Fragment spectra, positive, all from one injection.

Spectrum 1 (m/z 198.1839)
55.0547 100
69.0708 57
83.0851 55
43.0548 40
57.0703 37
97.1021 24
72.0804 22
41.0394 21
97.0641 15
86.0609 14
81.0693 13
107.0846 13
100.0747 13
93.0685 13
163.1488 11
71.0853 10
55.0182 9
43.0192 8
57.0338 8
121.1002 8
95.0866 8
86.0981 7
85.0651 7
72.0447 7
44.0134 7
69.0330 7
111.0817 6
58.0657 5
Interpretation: Level 2: Azacyclotridecan-2-one | C12H23NO | [M+H]+ | O=C1CCCCCCCCCCCN1. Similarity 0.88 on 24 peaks.

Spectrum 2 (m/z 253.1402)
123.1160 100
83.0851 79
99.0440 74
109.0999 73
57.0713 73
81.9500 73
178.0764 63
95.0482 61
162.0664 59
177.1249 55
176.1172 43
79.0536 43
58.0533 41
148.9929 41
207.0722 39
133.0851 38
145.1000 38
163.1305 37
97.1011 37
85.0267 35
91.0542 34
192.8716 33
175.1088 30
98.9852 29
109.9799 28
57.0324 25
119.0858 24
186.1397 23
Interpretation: Composition C12H22NaO4+; not identified further. This ion alone may not settle the call. Estimated probability 0.90.

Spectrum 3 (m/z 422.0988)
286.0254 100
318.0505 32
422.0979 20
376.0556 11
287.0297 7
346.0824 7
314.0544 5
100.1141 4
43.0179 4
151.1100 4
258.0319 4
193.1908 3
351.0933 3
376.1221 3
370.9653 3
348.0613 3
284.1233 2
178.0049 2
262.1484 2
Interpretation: Level 3: C20H20ClNO7 | [M+H]+ | O-Des[2-aminoethyl]-O-carboxymethyl dehydroamlodipine or isomer | CCOC(=O)c1c(COCC(=O)O)nc(C)c(C(=O)OC)c1-c1ccccc1Cl. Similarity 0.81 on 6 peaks.

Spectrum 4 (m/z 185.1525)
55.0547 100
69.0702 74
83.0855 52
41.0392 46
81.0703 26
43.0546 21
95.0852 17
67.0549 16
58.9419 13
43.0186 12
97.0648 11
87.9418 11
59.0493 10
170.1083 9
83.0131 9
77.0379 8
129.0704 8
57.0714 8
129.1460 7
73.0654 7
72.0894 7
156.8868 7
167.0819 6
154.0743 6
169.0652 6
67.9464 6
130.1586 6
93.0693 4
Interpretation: Composition C11H21O2+; not identified further. Estimated probability 1.00.
Structure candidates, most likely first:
0.10 delta-Undecalactone, CCCCCCC1CCCC(=O)O1 as [M+H]+
0.07 CCCCCCC1(C)CCC(=O)O1 as [M+H]+
0.04 3S-hydroxy-undecanoic acid, CCCCCCCCC(O)CC(=O)O as [M+H-H2O]+
0.04 11-hydroxyundecanoic acid, O=C(O)CCCCCCCCCCO as [M+H-H2O]+
0.75 none of these

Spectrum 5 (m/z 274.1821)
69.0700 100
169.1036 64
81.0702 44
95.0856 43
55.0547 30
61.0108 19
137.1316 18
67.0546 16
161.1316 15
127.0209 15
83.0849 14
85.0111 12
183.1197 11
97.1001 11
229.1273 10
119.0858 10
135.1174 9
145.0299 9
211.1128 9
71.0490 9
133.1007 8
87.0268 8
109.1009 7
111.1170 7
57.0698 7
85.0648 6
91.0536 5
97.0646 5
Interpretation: Composition C14H28NO2S+; not identified further. Estimated probability 0.99.

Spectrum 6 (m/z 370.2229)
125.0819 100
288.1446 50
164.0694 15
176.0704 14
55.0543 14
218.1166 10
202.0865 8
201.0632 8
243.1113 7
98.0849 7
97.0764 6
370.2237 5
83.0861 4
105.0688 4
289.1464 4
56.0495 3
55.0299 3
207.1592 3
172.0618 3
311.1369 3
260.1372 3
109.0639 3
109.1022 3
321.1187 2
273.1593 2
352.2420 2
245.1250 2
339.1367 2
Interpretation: Neutral formula C20H27N5O2 ([M+H]+); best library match Cilostazol, SMILES O=C1CCc2cc(OCCCCc3nnnn3C3CCCCC3)ccc2N1. Belongs to Organoheterocyclic compounds > Quinolines and derivatives. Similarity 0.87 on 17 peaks.

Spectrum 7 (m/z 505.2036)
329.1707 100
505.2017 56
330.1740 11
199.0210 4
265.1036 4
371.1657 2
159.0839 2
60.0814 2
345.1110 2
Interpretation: Ion C24H34NaO10+, likely [M+Na]+ of C24H34O10; structure open. Estimated probability 0.95.

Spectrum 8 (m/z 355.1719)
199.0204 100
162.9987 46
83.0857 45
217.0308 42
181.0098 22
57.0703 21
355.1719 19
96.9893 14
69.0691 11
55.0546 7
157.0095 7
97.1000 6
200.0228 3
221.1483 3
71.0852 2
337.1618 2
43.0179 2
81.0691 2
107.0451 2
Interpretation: Ion C16H28NaO7+, likely [M+Na]+ of C16H28O7; structure open. Likely class: Organooxygen compounds. Estimated probability 0.99.
Structure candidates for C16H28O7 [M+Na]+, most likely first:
0.42 CC1CCC(C(C)C)C(OC2OC(C(=O)O)C(O)C(O)C2O)C1
0.58 none of these

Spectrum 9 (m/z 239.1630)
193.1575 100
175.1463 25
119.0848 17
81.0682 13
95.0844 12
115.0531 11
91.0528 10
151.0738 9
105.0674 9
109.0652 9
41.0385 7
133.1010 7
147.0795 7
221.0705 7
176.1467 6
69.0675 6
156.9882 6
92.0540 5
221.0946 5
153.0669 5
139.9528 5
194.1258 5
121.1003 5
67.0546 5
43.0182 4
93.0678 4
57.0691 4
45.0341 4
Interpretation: Composition C14H23O3+; not identified further. Estimated probability 0.99.

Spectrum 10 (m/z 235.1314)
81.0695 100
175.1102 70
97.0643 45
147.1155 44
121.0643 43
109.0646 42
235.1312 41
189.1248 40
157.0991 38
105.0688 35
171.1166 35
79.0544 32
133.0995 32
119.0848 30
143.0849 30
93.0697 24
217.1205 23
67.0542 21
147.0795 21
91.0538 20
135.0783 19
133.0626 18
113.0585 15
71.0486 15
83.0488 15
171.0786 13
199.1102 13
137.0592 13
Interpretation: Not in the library, but it fragments like Rupestonic acid (C=C(C(=O)O)C1CCC(C)C2CC(=O)C(C)=C2C1) offset by -14.0157 = -CH2. Ion C14H19O3+, neutral C14H18O3. The scaffold is a hypothesis.

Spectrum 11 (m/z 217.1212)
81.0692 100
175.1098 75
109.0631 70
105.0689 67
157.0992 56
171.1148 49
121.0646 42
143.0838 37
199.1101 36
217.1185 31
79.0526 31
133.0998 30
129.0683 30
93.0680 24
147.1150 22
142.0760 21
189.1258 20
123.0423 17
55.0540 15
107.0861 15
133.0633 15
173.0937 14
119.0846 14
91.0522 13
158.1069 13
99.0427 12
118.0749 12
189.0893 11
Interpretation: Composition C14H17O2+; not identified further. Estimated probability 0.99. May be an in-source fragment of scan 10.

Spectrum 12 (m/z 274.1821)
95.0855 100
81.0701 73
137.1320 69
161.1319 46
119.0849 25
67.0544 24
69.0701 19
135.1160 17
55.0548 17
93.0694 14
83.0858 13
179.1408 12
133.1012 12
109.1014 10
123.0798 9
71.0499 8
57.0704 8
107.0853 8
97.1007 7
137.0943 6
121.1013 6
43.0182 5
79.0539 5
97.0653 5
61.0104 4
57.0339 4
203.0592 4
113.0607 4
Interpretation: Composition C14H28NO2S+; not identified further. Estimated probability 0.96.

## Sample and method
Source: Homo sapiens
Mass spectrometer: 6545 Q-TOF LC/MS
Dataset: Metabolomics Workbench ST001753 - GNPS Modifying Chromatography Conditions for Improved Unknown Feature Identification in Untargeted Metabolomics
